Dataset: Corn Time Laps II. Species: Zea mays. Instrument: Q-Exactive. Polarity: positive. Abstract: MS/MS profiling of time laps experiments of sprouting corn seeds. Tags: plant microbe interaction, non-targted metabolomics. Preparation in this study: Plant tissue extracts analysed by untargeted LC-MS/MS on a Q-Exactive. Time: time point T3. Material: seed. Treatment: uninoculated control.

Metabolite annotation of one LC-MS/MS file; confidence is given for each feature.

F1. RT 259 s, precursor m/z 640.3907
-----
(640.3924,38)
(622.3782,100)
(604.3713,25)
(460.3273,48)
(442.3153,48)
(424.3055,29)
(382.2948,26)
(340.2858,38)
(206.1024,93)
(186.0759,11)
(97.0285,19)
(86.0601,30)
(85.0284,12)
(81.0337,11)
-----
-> Fragments: 622.3782 C30H56NO12+, 460.3273 C24H46NO7+, 442.3153 C24H44NO6+, 206.1024 C8H16NO5+. Ion C30H58NO13+, likely [M+H]+ of C30H57NO13; structure open.
Ranked candidates for C30H57NO13 [M+H]+: 0.08 CCCCCCCCCCCCC(O)C=CC(O)C(N)C(O)C1OC(CO)C(OC2OC(CO)C(O)C(O)C2O)C(O)C1O | 0.06 CCCCCCCCCCCCCC=CC(O)C(N)C(O)C1(CO)OC(OC2C(CO)OC(O)C(O)C2O)C(O)C(O)C1O | 0.86 other

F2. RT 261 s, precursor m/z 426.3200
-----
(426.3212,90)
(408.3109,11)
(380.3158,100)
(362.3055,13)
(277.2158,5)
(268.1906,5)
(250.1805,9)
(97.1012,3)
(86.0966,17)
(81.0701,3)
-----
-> Peaks explained: 408.3109 C24H42NO4+, 380.3158 C23H42NO3+, 362.3055 C23H40NO2+, 277.2158 C18H29O2+, 250.1805 C15H24NO2+, 86.0966 C5H12N+. Ion C24H44NO5+, likely [M+H]+ of C24H43NO5; structure open.
Ranked candidates for C24H43NO5 [M+H]+: 0.09 CCCCCCCCC(=O)C(=O)CCCCCCCC(=O)NC(C(=O)O)C(C)CC (in silico) | 0.04 CCCCCCCCC(=O)C(=O)CCCCCCCC(=O)NC(CC(C)C)C(=O)O (in silico) | 0.87 other

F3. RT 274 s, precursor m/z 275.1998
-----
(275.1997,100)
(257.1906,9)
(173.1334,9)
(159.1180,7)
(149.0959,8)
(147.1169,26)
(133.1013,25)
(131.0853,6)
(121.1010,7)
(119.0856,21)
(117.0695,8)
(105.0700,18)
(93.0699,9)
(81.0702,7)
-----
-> Assigned ions: 257.1906 C18H25O+, 147.1169 C11H15+, 133.1013 C10H13+, 119.0856 C9H11+, 105.0700 C8H9+, 93.0699 C7H9+. Ion formula C18H27O2+; adduct and structure open. Likely class: Fatty Acyls.

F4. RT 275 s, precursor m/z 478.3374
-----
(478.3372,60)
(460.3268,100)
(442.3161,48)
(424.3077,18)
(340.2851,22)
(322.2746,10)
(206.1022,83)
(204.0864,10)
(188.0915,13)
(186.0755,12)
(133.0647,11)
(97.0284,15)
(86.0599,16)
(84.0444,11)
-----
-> Peaks explained: 460.3268 C24H46NO7+, 442.3161 C24H44NO6+, 340.2851 C20H38NO3+, 206.1022 C8H16NO5+. Ion C24H48NO8+, likely [M+H]+ of C24H47NO8; structure open.

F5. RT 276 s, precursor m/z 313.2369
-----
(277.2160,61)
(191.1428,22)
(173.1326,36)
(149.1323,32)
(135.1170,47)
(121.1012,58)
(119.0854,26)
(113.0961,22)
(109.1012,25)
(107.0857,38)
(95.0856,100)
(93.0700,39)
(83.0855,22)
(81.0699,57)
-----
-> Fragments: 277.2160 C18H29O2+, 95.0856 C7H11+. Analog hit: 8-hydroxy-8-(3-octyloxiran-2-yl)octanoic acid | CCCCCCCCC1OC1C(O)CCCCCCC(=O)O | [M+H]+ | delta -2.0157 | -H2. Ion C18H33O4+, neutral C18H32O4. The link is tentative.

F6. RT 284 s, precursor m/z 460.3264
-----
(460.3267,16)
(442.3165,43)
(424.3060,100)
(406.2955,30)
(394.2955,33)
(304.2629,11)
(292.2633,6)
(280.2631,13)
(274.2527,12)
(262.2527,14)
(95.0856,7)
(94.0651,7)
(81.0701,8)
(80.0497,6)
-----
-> Fragments: 442.3165 C24H44NO6+, 424.3060 C24H42NO5+, 406.2955 C24H40NO4+, 394.2955 C23H40NO4+. Ion C24H46NO7+, likely [M+H]+ of C24H45NO7; structure open.

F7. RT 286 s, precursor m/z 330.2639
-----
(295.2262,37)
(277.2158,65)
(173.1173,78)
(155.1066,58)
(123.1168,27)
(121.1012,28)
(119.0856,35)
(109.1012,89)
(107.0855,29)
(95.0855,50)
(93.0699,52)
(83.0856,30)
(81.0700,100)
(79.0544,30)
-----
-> Main product ions: 109.1012 C8H13+, 81.0700 C6H9+. Ion C18H36NO4+, likely [M+NH4]+ of C18H32O4; structure open.

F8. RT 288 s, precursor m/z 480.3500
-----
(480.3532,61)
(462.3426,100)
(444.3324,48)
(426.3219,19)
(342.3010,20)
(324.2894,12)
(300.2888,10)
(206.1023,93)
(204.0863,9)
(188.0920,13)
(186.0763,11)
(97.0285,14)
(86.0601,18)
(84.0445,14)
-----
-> Ion C24H50NO8+, likely [M+H]+ of C24H49NO8; structure open.
